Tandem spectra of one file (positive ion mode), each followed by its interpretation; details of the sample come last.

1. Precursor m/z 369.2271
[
57.0702 (20) (C4H9+)
83.0855 (14) (C6H11+)
85.0649 (41) (C5H9O+)
97.1013 (37) (C7H13+)
107.0855 (20) (C8H11+)
125.0962 (80) (C8H13O+)
135.0805 (21) (C9H11O+)
147.1169 (14) (C11H15+)
153.0910 (92) (C9H13O2+)
171.1019 (19) (C9H15O3+)
185.1174 (15) (C10H17O3+)
193.1224 (52) (C12H17O2+)
203.1279 (82) (C10H19O4+)
221.1175 (38) (C13H17O3+)
253.1435 (100) (C14H21O4+)
305.1747 (26) (C18H25O4+ (loss of C2H8O2))
319.2264 (15)
337.2010 (38) (C19H29O5+ (loss of CH4O))
]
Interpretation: The ion is C20H33O6+. Confidence 0.97. Observed at 20.7 min.

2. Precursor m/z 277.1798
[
81.0700 (11) (C6H9+)
95.0857 (13) (C7H11+)
121.1013 (22) (C9H13+)
123.0807 (20) (C8H11O+)
125.0963 (12) (C8H13O+)
135.1171 (16) (C10H15+)
147.1170 (15) (C11H15+)
157.1019 (12) (C12H13+)
165.0550 (13) (C9H9O3+)
199.1485 (17) (C15H19+ (loss of C2H6O3))
217.1225 (12) (C14H17O2+ (loss of C3H8O))
217.1591 (16) (C15H21O+ (loss of C2H4O2))
221.1174 (46) (C13H17O3+ (loss of C4H8))
235.1696 (13) (C15H23O2+ (loss of C2H2O))
245.1540 (19) (C16H21O2+ (loss of CH4O))
259.1701 (16) (C17H23O2+ (loss of H2O))
259.2058 (13)
277.1793 (100) (C17H25O3+ (precursor))
]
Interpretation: The ion is C17H25O3+. Confidence 1.00. Observed at 20.7 min.

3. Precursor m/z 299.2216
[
69.0700 (3)
81.0700 (10) (C6H9+)
85.0649 (6) (C5H9O+)
95.0856 (5) (C7H11+)
99.0805 (12) (C6H11O+)
121.1014 (3)
123.0806 (5) (C8H11O+)
133.1014 (4) (C10H13+)
137.0963 (10) (C9H13O+)
141.0908 (4) (C8H13O2+)
147.1168 (3)
203.1795 (3)
221.1902 (7) (C15H25O+ (loss of C2H6O3))
231.1748 (4)
235.1695 (3)
249.1851 (46) (C16H25O2+ (loss of CH6O2))
267.1956 (100) (C16H27O3+ (loss of CH4O))
281.2110 (10) (C17H29O3+ (loss of H2O))
]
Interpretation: Ion C17H31O4+, likely [M+H]+ of C17H30O4; structure open. Confidence 0.97. Observed at 20.8 min.

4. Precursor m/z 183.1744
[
55.0546 (14) (C4H7+)
67.0544 (19) (C5H7+)
69.0700 (37) (C5H9+)
71.0492 (13) (C4H7O+)
81.0699 (58) (C6H9+)
83.0855 (47) (C6H11+)
95.0856 (100) (C7H11+ (loss of C5H12O))
98.9842 (10)
105.0336 (86)
109.0650 (10)
109.1013 (75) (C8H13+ (loss of C4H10O))
123.0805 (19)
123.1169 (37) (C9H15+ (loss of C3H8O))
137.1327 (12) (C10H17+ (loss of C2H6O))
147.1171 (10)
165.1271 (11)
165.1640 (34) (C12H21+ (loss of H2O))
183.1744 (24) (C12H23O+ (precursor))
]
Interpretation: Ion C12H23O+, likely [M+H]+ of C12H22O; structure open. Confidence 0.91. Observed at 20.8 min.

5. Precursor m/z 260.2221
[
81.0699 (4)
83.0856 (6) (C6H11+)
95.0856 (11) (C7H11+)
97.1013 (2)
109.1012 (11) (C8H13+)
111.0804 (2)
135.1168 (3)
165.1638 (12) (C12H21+ (loss of C2H9NO3))
175.1483 (8) (C13H19+ (loss of CH11NO3))
183.1742 (5) (C12H23O+ (loss of C2H7NO2))
193.1588 (3)
211.1694 (4)
217.0103 (3)
217.0232 (3)
229.1800 (100) (C13H25O3+ (loss of CH5N))
243.1956 (10) (C14H27O3+ (loss of NH3))
]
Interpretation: The ion is C14H30NO3+. Class: Fatty Acyls. Confidence 1.00. Observed at 20.8 min.

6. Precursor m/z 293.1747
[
95.0492 (22) (C6H7O+)
95.0857 (25) (C7H11+)
101.0598 (19) (C5H9O2+)
119.0856 (19) (C9H11+)
121.1013 (27) (C9H13+)
129.0547 (31) (C6H9O3+)
135.1169 (20) (C10H15+)
147.1170 (20) (C11H15+)
159.0804 (25) (C11H11O+)
165.1275 (100) (C11H17O+)
177.0912 (19) (C11H13O2+)
187.1483 (21) (C14H19+)
201.1275 (39) (C14H17O+ (loss of C3H8O3))
215.1433 (17) (C15H19O+ (loss of C2H6O3))
233.1538 (57) (C15H21O2+ (loss of C2H4O2))
261.1486 (43) (C16H21O3+ (loss of CH4O))
275.2008 (49)
293.1744 (95) (C17H25O4+ (precursor))
]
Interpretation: The ion is C17H25O4+. Confidence 0.99. Observed at 20.8 min.

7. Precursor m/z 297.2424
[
69.0700 (16) (C5H9+)
81.0700 (23) (C6H9+)
95.0856 (30) (C7H11+)
107.0856 (21) (C8H11+)
109.1013 (59) (C8H13+)
121.1013 (27) (C9H13+)
123.1168 (22) (C9H15+)
135.1170 (22) (C10H15+)
137.0963 (33) (C9H13O+)
139.1118 (15) (C9H15O+)
149.1326 (32) (C11H17+)
233.2265 (16) (C17H29+ (loss of CH2O2 + H2O))
247.1694 (27)
261.2208 (18) (C18H29O+ (loss of 2 H2O))
265.1800 (48)
265.2152 (16)
279.2321 (100) (C18H31O2+ (loss of H2O))
297.2429 (42) (C18H33O3+ (precursor))
]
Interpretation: The ion is C18H33O3+. Confidence 1.00. Observed at 20.8 min.

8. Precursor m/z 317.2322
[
95.0857 (9) (C7H11+)
109.1011 (10) (C8H13+)
121.1012 (11) (C9H13+)
133.1012 (19) (C10H13+)
137.0962 (10) (C9H13O+)
147.1167 (8) (C11H15+)
151.1118 (9) (C10H15O+)
189.1639 (36) (C14H21+)
199.1482 (13) (C15H19+)
207.1745 (28) (C14H23O+)
217.1588 (17) (C15H21O+)
222.1937 (10)
235.1694 (100) (C15H23O2+ (loss of C2H10O3))
239.2006 (8) (C15H27O2+ (loss of C2H6O3))
267.1956 (32) (C16H27O3+ (loss of CH6O2))
268.1989 (14)
285.2062 (20) (C16H29O4+ (loss of CH4O))
302.0426 (10)
]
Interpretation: Ion C17H33O5+, likely [M+H]+ of C17H32O5; structure open. Confidence 0.98. Observed at 20.8 min.

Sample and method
Listed for the study as a whole: Synechococcus, environmental samples
MS platform: Q Exactive HF
Preparation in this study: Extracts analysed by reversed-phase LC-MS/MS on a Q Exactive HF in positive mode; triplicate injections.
Run details: method: positive mode LC-MS/MS, Q Exactive HF
Project: DOM Interlab-LCMS 2021 - Lab24
Keywords: InterLab Study, DOM
